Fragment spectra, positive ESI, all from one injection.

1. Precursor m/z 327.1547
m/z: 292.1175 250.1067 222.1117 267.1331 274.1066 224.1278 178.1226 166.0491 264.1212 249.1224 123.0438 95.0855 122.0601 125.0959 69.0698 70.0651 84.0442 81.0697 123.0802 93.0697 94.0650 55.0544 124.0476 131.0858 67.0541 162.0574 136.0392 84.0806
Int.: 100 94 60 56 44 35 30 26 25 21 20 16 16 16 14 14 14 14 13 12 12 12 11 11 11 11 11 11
assignment: [C15H18NO5+ (H2O + NH3 lost)] [C13H16NO4+ (C2H7NO2 lost)] [C12H16NO3+] [C13H19N2O4+ (C2H4O2 lost)] [C15H16NO4+ (2 H2O + NH3 lost)] [C12H18NO3+] [C11H16NO+] [C8H8NO3+] - [C13H17N2O3+ (C2H6O3 lost)] [C7H7O2+] [C7H11+] [C7H8NO+] [C8H13O+] [C5H9+] [C4H8N+] [C4H6NO+] [C6H9+] [C8H11O+] [C7H9+] [C6H8N+] [C4H7+] - [C10H11+] [C5H7+] - [C7H6NO2+] [C5H10N+]
Identity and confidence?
Likely formula C15H22N2O6 ([M+H]+, ion C15H23N2O6+). Observed at 260 s.

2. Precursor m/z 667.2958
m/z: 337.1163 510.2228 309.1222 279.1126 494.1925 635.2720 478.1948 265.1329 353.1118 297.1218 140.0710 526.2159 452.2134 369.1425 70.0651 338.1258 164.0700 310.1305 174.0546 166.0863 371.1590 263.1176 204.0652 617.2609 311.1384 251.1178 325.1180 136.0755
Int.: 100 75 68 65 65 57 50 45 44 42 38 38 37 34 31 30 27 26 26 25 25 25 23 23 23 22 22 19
assignment: [C16H19NO7+•] [C27H32N3O7+] [C18H17N2O3+] [C17H15N2O2+] [C26H28N3O7+] [C33H39N4O9+ (CH4O lost)] [C26H28N3O6+] [C17H17N2O+] [C19H17N2O5+] [C17H17N2O3+] [C7H10NO2+] [C27H32N3O8+] [C22H32N2O8+•] [C17H23NO8+•] [C4H8N+] [C19H18N2O4+•] [C9H10NO2+] [C18H18N2O3+•] [C10H8NO2+] [C9H12NO2+] [C20H23N2O5+] [C17H15N2O+] [C11H10NO3+] [C33H37N4O8+ (CH6O2 lost)] [C18H19N2O3+] [C16H15N2O+] [C18H17N2O4+] [C8H10NO+]
Identity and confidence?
Likely formula C34H42N4O10 ([M+H]+, ion C34H43N4O10+). Observed at 264 s.
Possible structures for C34H42N4O10 [M+H]+ (probability): COC(=O)C1C(=O)C2=C(C)C(CC3NC(=O)C(C)=C3CCO)=NC2C1c1[nH]c(CC2NC(=O)C(C(O)CO)=C2C)c(C)c1CCC(=O)O 15%; something else 85%

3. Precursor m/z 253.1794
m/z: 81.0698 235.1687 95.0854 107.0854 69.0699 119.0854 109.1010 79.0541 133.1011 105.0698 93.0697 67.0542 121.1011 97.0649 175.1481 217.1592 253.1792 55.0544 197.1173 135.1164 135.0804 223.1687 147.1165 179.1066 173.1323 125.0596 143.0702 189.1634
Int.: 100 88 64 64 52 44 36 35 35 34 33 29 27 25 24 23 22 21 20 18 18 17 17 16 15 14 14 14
assignment: [C6H9+] [C15H23O2+ (H2O lost)] [C7H11+] [C8H11+] [C5H9+] [C9H11+] [C8H13+] [C6H7+] [C10H13+] [C8H9+] [C7H9+] [C5H7+] [C9H13+] [C6H9O+] [C13H19+ (C2H6O3 lost)] [C15H21O+ (2 H2O lost)] [C15H25O3+ (precursor)] [C4H7+] [C11H17O3+ (C4H8 lost)] [C10H15+] [C9H11O+] [C14H23O2+ (CH2O lost)] [C11H15+] [C11H15O2+ (C4H10O lost)] [C13H17+ (C2H8O3 lost)] [C7H9O2+] [C7H11O3+] [C14H21+ (CH2O2 + H2O lost)]
Best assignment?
Likely formula C15H24O3 ([M+H]+, ion C15H25O3+). Observed at 263 s.

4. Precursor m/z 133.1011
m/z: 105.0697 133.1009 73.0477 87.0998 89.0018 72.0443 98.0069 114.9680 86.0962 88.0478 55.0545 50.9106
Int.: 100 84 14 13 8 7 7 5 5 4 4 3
assignment: [C8H9+ (C2H4 lost)] [C10H13+ (precursor)] - - - - - - - - [C4H7+ (C6H6 lost)] -
What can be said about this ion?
The ion is C10H13+. Possibly formed in the source. Observed at 259 s.

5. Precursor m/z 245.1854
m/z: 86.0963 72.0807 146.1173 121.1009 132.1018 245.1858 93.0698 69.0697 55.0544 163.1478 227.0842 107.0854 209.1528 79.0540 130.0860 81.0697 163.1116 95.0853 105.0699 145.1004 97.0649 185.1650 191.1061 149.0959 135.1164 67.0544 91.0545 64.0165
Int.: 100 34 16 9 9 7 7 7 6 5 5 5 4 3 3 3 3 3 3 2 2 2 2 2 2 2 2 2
assignment: [C5H12N+] [C4H10N+] [C7H16NO2+ (C5H9NO lost)] - [C6H14NO2+] [C12H25N2O3+ (precursor)] - [C5H9+] [C4H7+] - - - - - - - - - - - - [C10H21N2O+ (C2H4O2 lost)] - - - - - -
Identity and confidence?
Formula C12H24N2O3, ion [M+H]+. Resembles H-Leu-Ile-OH (CCC(C)C(NC(=O)C(N)CC(C)C)C(=O)O) but not peak for peak; possibly an isomer. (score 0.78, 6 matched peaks). Observed at 261 s.

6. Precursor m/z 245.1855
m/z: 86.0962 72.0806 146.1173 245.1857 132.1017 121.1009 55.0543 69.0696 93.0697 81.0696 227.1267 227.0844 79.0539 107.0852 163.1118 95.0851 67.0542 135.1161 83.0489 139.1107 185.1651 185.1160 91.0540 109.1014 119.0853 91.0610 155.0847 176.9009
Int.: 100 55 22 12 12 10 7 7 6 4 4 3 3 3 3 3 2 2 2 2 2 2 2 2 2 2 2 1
assignment: [C5H12N+] [C4H10N+] [C7H16NO2+ (C5H9NO lost)] [C12H25N2O3+ (precursor)] [C6H14NO2+] [C9H13+] [C4H7+] [C5H9+] [C7H9+] [C6H9+] - - - - - - - - - - - - - - - - - -
Annotation?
Likely formula C12H24N2O3 ([M+H]+, ion C12H25N2O3+). Observed at 257 s.

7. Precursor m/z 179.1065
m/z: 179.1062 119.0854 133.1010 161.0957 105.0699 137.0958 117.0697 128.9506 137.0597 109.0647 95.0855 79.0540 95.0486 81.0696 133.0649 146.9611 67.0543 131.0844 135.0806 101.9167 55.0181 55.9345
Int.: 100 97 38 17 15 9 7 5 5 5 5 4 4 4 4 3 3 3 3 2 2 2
assignment: [C11H15O2+ (precursor)] [C9H11+ (C2H4O2 lost)] [C10H13+ (CH2O2 lost)] [C11H13O+ (H2O lost)] [C8H9+ (C3H6O2 lost)] [C9H13O+ (C2H2O lost)] [C9H9+ (C2H6O2 lost)] - [C8H9O2+ (C3H6 lost)] [C7H9O+ (C4H6O lost)] - [C6H7+] [C6H7O+ (C5H8O lost)] [C6H9+ (C5H6O2 lost)] [C9H9O+ (C2H6O lost)] - [C5H7+] [C10H11+ (CH4O2 lost)] [C9H11O+ (C2H4O lost)] - [C3H3O+] -
Annotation?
Level 3: related to the [M+H-H2O]+ ion of 3-hydroxy-4,6-nonadienoic acid, CCC=CC=CC(O)CC(=O)O, with +C2H2 (+26.0157 Da). 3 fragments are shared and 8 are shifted. That gives C11H15O2+. Suggests C2H2 more (two carbons and a double bond). The scaffold is a hypothesis. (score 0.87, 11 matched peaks) Co-elutes with scan 3, which gives this ion as a fragment: possibly formed in the source. Observed at 264 s.

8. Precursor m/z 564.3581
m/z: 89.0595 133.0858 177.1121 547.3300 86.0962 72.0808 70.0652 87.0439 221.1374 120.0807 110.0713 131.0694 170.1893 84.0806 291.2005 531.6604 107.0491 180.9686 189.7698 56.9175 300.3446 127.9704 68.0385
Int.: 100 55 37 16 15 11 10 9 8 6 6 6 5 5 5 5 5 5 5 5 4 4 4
assignment: [C4H9O2+] [C6H13O3+] [C8H17O4+] [C24H51O13+ (NH3 lost)] - - - [C4H7O2+] [C10H21O5+] - - [C6H11O3+] [C11H24N+] - - - [C7H7O+] - - - - - -
Best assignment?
The ion is C24H54NO13+. Observed at 265 s.

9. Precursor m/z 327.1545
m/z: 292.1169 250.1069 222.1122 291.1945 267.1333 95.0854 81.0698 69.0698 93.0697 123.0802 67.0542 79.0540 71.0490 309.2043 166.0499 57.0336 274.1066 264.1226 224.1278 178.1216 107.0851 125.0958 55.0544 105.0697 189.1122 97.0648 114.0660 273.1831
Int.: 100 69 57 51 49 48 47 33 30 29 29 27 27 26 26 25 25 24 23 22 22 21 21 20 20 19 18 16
assignment: [C15H18NO5+ (H2O + NH3 lost)] [C13H16NO4+ (C2H7NO2 lost)] [C12H16NO3+] - [C13H19N2O4+ (C2H4O2 lost)] [C7H11+] [C6H9+] [C5H9+] [C7H9+] [C8H11O+] [C5H7+] [C6H7+] [C4H7O+] - [C8H8NO3+] [C3H5O+] [C15H16NO4+ (2 H2O + NH3 lost)] [C14H18NO4+ (CH5NO2 lost)] [C12H18NO3+] [C11H16NO+] [C8H11+] [C8H13O+] [C4H7+] [C8H9+] [C9H17O4+] [C6H9O+] - -
Annotation?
The ion is C15H23N2O6+. Another ion of the same compound would help confirm this. Observed at 265 s.

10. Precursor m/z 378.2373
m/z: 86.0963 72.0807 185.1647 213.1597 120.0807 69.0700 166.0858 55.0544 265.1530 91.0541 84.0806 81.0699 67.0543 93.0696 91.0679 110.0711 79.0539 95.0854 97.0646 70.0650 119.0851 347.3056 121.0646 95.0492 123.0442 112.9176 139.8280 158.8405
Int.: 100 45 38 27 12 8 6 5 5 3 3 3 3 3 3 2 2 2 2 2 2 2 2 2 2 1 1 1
assignment: [C5H12N+] [C4H10N+] [C10H21N2O+] [C11H21N2O2+] [C8H10N+] [C5H9+] [C9H12NO2+] [C4H7+] - - - - - - - - - - - - - - - - - - - -
Annotation?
Likely formula C20H31N3O4 ([M+H]+, ion C20H32N3O4+). Observed at 261 s.
Possible structures for C20H31N3O4 [M+H]+ (probability): Ile-Val-Phe, CCC(C)C(N)C(=O)NC(C(=O)NC(Cc1ccccc1)C(=O)O)C(C)C 44%; Leu-Val-Phe, CC(C)CC(N)C(=O)NC(C(=O)NC(Cc1ccccc1)C(=O)O)C(C)C 4%; Val-Ile-Phe, CCC(C)C(NC(=O)C(N)C(C)C)C(=O)NC(Cc1ccccc1)C(=O)O 3%; something else 49%

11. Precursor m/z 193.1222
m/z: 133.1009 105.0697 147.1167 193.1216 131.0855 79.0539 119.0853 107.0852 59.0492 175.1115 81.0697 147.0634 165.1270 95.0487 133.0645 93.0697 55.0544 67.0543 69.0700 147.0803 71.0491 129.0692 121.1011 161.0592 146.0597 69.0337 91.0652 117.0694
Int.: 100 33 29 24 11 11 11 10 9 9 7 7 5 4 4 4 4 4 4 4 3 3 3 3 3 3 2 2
assignment: [C10H13+ (C2H4O2 lost)] [C8H9+ (C4H8O2 lost)] [C11H15+ (CH2O2 lost)] [C12H17O2+ (precursor)] [C10H11+ (C2H6O2 lost)] [C6H7+] [C9H11+ (C3H6O2 lost)] [C8H11+ (C4H6O2 lost)] [C3H7O+] [C12H15O+ (H2O lost)] [C6H9+] - [C11H17O+ (CO lost)] [C6H7O+ (C6H10O lost)] [C9H9O+ (C3H8O lost)] [C7H9+] [C4H7+] - - - - - - - - - - -
Annotation?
The ion is C12H17O2+. Observed at 260 s.

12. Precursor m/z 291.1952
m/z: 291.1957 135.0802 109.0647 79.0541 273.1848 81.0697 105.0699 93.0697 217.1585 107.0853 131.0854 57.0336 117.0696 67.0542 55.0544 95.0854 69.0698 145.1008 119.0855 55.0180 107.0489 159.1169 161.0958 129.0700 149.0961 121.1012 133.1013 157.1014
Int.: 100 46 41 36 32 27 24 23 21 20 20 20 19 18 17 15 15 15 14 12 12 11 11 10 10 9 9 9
assignment: [C18H27O3+ (precursor)] [C9H11O+] [C7H9O+] [C6H7+] [C18H25O2+ (H2O lost)] [C6H9+] [C8H9+] [C7H9+] - [C8H11+] [C10H11+] [C3H5O+] [C9H9+] [C5H7+] [C4H7+] [C7H11+] [C5H9+] [C11H13+] [C9H11+] [C3H3O+] [C7H7O+] [C12H15+] [C11H13O+] [C10H9+] [C10H13O+] [C9H13+] [C10H13+] [C12H13+]
What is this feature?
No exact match. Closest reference: FA 18:3;O2 ([M+H-H2O]+ 293.2111), shifted by -2.0157 (-H2). (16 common, 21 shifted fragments) Ion formula C18H27O3+. The formula is firmer than the structure. Observed at 262 s.

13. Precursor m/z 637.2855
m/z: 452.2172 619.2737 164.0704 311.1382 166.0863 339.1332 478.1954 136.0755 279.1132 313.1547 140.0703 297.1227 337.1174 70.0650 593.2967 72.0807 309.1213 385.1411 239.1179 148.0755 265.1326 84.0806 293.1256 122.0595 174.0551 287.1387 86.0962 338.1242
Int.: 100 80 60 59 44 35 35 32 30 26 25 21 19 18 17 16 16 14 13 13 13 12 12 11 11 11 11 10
assignment: [C25H30N3O5+] [C33H39N4O8+ (H2O lost)] [C9H10NO2+] [C18H19N2O3+] [C9H12NO2+] [C19H19N2O4+] [C26H28N3O6+] [C8H10NO+] [C17H15N2O2+] [C18H21N2O3+] [C7H10NO2+] [C17H17N2O3+] [C19H17N2O4+] [C4H8N+] [C32H41N4O7+ (CO2 lost)] [C4H10N+] [C15H19NO6+•] [C23H19N3O3+•] [C15H15N2O+] [C9H10NO+] [C17H17N2O+] [C5H10N+] [C15H19NO5+•] [C7H8NO+] [C10H8NO2+] [C16H19N2O3+] [C5H12N+] [C16H20NO7+]
What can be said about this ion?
Likely formula C33H40N4O9 ([M+H]+, ion C33H41N4O9+). Observed at 261 s.
Possible structures for C33H40N4O9 [M+H]+ (probability): CC1=C(CCC(=O)O)C(=Cc2[nH]c(CC3NC(=O)C(C(O)CO)=C3C)c(C)c2CCC(=O)O)N=C1C=C1NC(=O)C(C)=C1CCO (in silico) 6%; Cc1c(C=O)[nH]c(Cc2[nH]c3c(c2C)C(=O)C(C(=O)O)C3c2[nH]c(CC3NC(=O)C(CO)C3C)c(C)c2CCC(=O)O)c1CCO (in silico) 5%; something else 89%

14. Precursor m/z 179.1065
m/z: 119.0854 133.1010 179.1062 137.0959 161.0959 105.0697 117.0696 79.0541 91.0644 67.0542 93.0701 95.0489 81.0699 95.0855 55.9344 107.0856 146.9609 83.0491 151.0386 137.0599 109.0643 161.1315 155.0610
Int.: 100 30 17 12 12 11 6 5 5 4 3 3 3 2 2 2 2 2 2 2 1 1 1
assignment: [C9H11+ (C2H4O2 lost)] [C10H13+ (CH2O2 lost)] [C11H15O2+ (precursor)] [C9H13O+ (C2H2O lost)] [C11H13O+ (H2O lost)] [C8H9+ (C3H6O2 lost)] [C9H9+ (C2H6O2 lost)] [C6H7+] - [C5H7+] - - - - - - - - - - - - -
What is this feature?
The ion is C11H15O2+. Observed at 259 s.

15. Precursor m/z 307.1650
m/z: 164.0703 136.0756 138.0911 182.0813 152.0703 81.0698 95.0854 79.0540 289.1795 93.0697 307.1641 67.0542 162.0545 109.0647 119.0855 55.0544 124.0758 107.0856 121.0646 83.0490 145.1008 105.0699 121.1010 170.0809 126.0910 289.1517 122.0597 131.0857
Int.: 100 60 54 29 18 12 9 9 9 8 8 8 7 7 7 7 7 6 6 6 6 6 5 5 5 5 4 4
assignment: [C9H10NO2+] [C8H10NO+] [C8H12NO+] [C9H12NO3+] [C8H10NO2+] [C6H9+] [C7H11+] [C6H7+] - [C7H9+] [C16H23N2O4+ (precursor)] [C5H7+] [C9H8NO2+] [C7H9O+] [C9H11+] [C4H7+] [C7H10NO+] [C8H11+] [C8H9O+] [C5H7O+] [C11H13+] [C8H9+] [C9H13+] [C8H12NO3+] [C7H12NO+] - [C7H8NO+] [C10H11+]
Which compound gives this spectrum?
Tentative composition C16H23N2O4+. Observed at 262 s.

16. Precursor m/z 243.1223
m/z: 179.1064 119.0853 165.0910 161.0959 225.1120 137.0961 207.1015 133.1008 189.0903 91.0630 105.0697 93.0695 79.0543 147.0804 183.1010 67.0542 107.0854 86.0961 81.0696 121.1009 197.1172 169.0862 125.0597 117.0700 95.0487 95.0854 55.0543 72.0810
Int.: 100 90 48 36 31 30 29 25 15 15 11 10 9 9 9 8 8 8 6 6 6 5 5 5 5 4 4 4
assignment: [C11H15O2+ (CH2O2 + H2O lost)] [C9H11+] [C10H13O2+ (C2H6O3 lost)] [C11H13O+ (CH6O4 lost)] [C12H17O4+ (H2O lost)] [C9H13O+] [C12H15O3+ (2 H2O lost)] [C10H13+] [C12H13O2+ (3 H2O lost)] - [C8H9+] [C7H9+] [C6H7+] [C10H11O+ (C2H8O4 lost)] [C10H15O3+ (C2H4O2 lost)] [C5H7+] [C8H11+] - [C6H9+] [C9H13+] [C11H17O3+ (CH2O2 lost)] [C9H13O3+ (C3H6O2 lost)] [C7H9O2+] [C9H9+] [C6H7O+] [C7H11+] - -
Best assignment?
Likely formula C12H18O5 ([M+H]+, ion C12H19O5+). Observed at 258 s.

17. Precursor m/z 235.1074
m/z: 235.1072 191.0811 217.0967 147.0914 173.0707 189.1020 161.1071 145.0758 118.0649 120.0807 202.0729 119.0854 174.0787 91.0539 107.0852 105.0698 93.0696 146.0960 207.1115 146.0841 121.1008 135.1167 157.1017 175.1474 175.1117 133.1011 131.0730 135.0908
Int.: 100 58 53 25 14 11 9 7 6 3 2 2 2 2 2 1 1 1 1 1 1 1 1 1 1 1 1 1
assignment: [C12H15N2O3+ (precursor)] [C10H11N2O2+ (C2H4O lost)] [C12H13N2O2+ (H2O lost)] [C9H11N2+ (C3H4O3 lost)] [C10H9N2O+ (C2H6O2 lost)] [C11H13N2O+ (CH2O2 lost)] [C10H13N2+ (C2H2O3 lost)] [C9H9N2+ (C3H6O3 lost)] [C8H8N+] [C8H10N+] - - - - - - - - - - - - - - - - - -
Which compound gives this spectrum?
The ion is C12H15N2O3+. Observed at 260 s.

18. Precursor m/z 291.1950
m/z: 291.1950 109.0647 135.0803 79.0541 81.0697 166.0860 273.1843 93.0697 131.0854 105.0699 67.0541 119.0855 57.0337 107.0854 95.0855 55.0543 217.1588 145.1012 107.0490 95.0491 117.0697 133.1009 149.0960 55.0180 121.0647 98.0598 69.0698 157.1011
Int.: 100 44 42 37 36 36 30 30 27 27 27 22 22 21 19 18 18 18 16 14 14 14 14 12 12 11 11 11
assignment: [C18H27O3+ (precursor)] [C7H9O+] [C9H11O+] [C6H7+] [C6H9+] - [C18H25O2+ (H2O lost)] [C7H9+] [C10H11+] [C8H9+] [C5H7+] [C9H11+] [C3H5O+] [C8H11+] [C7H11+] [C4H7+] [C15H21O+ (C3H6O2 lost)] [C11H13+] [C7H7O+] [C6H7O+] [C9H9+] [C10H13+] [C10H13O+] [C3H3O+] [C8H9O+] - [C5H9+] [C12H13+]
Best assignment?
The ion is C18H27O3+. Observed at 266 s.

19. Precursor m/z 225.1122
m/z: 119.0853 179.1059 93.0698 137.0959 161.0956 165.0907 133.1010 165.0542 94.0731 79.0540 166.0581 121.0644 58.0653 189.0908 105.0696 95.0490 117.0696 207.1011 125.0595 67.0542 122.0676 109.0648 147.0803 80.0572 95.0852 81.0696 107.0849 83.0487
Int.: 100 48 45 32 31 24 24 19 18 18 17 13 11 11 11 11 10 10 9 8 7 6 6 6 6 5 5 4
assignment: [C9H11+] [C11H15O2+ (CH2O2 lost)] [C7H9+] [C9H13O+ (C3H4O3 lost)] [C11H13O+ (CH2O2 + H2O lost)] [C10H13O2+ (C2H4O2 lost)] [C10H13+ (C2H4O4 lost)] [C9H9O3+ (C3H8O lost)] - [C6H7+] - [C8H9O+] - [C12H13O2+ (2 H2O lost)] [C8H9+] [C6H7O+] [C9H9+] [C12H15O3+ (H2O lost)] [C7H9O2+] [C5H7+] - [C7H9O+] [C10H11O+ (C2H6O3 lost)] - [C7H11+] [C6H9+] [C8H11+] [C5H7O+]
What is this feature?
The ion is C12H17O4+. Observed at 259 s.

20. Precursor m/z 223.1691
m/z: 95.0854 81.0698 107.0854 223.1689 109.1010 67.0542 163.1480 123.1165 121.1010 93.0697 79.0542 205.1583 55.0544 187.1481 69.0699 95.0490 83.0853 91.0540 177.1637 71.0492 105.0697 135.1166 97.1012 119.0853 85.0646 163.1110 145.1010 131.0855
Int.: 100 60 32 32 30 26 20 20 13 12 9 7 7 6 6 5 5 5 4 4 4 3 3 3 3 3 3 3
assignment: [C7H11+] [C6H9+] [C8H11+] [C14H23O2+ (precursor)] [C8H13+] [C5H7+] [C12H19+ (C2H4O2 lost)] [C9H15+] [C9H13+] [C7H9+] [C6H7+] [C14H21O+ (H2O lost)] [C4H7+] - [C5H9+] [C6H7O+] [C6H11+] [C7H7+] [C13H21+ (CH2O2 lost)] [C4H7O+] [C8H9+] [C10H15+ (C4H8O2 lost)] [C7H13+] [C9H11+] [C5H9O+] [C11H15O+ (C3H8O lost)] [C11H13+ (C3H10O2 lost)] -
What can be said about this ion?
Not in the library, but it fragments like b-Caryophyllene oxide (C=C1CCC2OC2(C)CCC2C1CC2(C)C) offset by +1.9793 = +O -CH2. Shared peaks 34, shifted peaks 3. Likely C14H22O2, observed as [M+H]+. The formula is firmer than the structure. Observed at 263 s.

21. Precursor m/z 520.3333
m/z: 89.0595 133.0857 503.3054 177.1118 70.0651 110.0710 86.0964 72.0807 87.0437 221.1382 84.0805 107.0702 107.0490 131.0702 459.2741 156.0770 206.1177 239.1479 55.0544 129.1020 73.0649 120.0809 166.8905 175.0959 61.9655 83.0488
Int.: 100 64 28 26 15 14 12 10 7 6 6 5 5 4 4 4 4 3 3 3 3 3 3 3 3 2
assignment: [C4H9O2+] [C6H13O3+] [C22H47O12+ (NH3 lost)] [C8H17O4+] - - - - [C4H7O2+] [C10H21O5+] - [C4H11O3+] [C7H7O+] [C6H11O3+] - - - - - - - - - - - -
Identity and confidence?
The ion is C22H50NO12+. Observed at 260 s.

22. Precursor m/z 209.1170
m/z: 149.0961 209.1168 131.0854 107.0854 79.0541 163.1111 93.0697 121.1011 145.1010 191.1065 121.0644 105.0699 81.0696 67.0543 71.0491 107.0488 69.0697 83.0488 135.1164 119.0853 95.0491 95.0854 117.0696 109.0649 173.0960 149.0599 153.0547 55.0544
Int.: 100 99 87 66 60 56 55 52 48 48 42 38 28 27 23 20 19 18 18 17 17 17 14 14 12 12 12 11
assignment: [C10H13O+ (C2H4O2 lost)] [C12H17O3+ (precursor)] [C10H11+ (C2H6O3 lost)] [C8H11+] [C6H7+] [C11H15O+ (CH2O2 lost)] [C7H9+] [C9H13+ (C3H4O3 lost)] [C11H13+ (CH2O2 + H2O lost)] [C12H15O2+ (H2O lost)] [C8H9O+ (C4H8O2 lost)] [C8H9+] [C6H9+] [C5H7+] [C4H7O+] [C7H7O+] [C5H9+] [C5H7O+] [C10H15+ (C2H2O3 lost)] [C9H11+ (C3H6O3 lost)] [C6H7O+] [C7H11+] [C9H9+ (C3H8O3 lost)] [C7H9O+] [C12H13O+ (2 H2O lost)] [C9H9O2+ (C3H8O lost)] [C8H9O3+ (C4H8 lost)] [C4H7+]
Which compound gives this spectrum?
The ion is C12H17O3+. Observed at 258 s.

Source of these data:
Organism or sample type: Mus musculus
Instrument: Q Exactive
Sample: extract: 70% methanol; material: feces; genotype: wild type
Title: BAAT knockout mouse metabolome
